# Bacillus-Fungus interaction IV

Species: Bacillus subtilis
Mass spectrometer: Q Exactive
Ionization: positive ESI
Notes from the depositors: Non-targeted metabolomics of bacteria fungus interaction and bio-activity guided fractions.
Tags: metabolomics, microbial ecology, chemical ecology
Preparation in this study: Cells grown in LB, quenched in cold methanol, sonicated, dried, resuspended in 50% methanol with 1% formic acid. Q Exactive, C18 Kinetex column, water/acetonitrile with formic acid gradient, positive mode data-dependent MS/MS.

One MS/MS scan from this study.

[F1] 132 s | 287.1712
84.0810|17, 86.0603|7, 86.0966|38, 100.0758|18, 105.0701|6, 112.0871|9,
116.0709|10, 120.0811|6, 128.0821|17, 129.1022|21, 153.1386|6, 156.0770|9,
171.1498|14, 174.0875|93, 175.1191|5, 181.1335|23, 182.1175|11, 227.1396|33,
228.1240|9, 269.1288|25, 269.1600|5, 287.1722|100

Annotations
F1 (287.1712): C12H23N4O4+; most likely C12H22N4O4 as [M+H]+. No structure assigned. Class: Carboxylic acids and derivatives.
